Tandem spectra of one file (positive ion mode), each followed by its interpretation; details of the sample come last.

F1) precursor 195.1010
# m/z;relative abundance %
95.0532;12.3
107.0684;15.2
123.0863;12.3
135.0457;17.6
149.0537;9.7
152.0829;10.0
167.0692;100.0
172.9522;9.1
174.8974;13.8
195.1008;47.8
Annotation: Ion C11H15O3+, likely [M+H]+ of C11H14O3; structure open. Eluted at 319 s.
Peak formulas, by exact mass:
m/z 167.0692 C9H11O3+ (C2H4 lost)
m/z 195.1008 precursor

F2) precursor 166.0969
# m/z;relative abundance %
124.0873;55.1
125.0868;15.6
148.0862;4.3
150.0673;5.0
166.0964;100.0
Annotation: Ion C8H12N3O+, likely [M+H]+ of C8H11N3O; structure open. Class: Organonitrogen compounds. Eluted at 403 s.
Peak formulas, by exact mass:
m/z 124.0873 C6H10N3+ (C2H2O lost)
m/z 148.0862 C8H10N3+ (H2O lost)
m/z 166.0964 precursor
Ranked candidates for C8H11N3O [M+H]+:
N-(4,6-dimethylpyrimidin-2-yl)acetamide, CC(=O)Nc1nc(C)cc(C)n1 0.05
N-(2,5-dimethylpyrimidin-4-yl)acetamide, CC(=O)Nc1nc(C)ncc1C (in silico) 0.05
none of these 0.90

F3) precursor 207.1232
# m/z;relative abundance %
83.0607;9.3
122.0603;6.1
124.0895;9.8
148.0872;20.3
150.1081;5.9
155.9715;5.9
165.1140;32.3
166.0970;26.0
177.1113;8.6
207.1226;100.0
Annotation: The ion is C10H15N4O+. Eluted at 512 s.
Peak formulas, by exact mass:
m/z 83.0607 C4H7N2+
m/z 122.0603 C7H8NO+ (C3H7N3 lost)
m/z 148.0872 C8H10N3+ (C2H5NO lost)
m/z 165.1140 C8H13N4+ (C2H2O lost)
m/z 166.0970 C8H12N3O+ (C2H3N lost)
m/z 207.1226 precursor

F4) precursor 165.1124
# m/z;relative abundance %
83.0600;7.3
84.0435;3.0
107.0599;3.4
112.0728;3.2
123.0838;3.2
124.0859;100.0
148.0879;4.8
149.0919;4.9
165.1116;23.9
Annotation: The ion is C8H13N4+. Eluted at 550 s.
Peak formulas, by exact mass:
m/z 83.0600 C4H7N2+ (C4H6N2 lost)
m/z 124.0859 C6H10N3+ (C2H3N lost)
m/z 165.1116 precursor

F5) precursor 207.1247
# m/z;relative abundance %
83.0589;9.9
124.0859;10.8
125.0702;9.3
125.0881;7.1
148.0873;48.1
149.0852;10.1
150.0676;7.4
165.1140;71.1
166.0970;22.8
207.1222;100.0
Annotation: The ion is C10H15N4O+. Eluted at 564 s.
Peak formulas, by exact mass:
m/z 124.0859 C6H10N3+ (C4H5NO lost)
m/z 125.0702 C6H9N2O+ (C4H6N2 lost)
m/z 148.0873 C8H10N3+ (C2H5NO lost)
m/z 165.1140 C8H13N4+ (C2H2O lost)
m/z 166.0970 C8H12N3O+ (C2H3N lost)
m/z 207.1222 precursor

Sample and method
Acquired on: maXis
Study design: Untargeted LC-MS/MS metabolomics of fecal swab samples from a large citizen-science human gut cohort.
Run details: run type: blank
Study: AmericanGut3K dataset
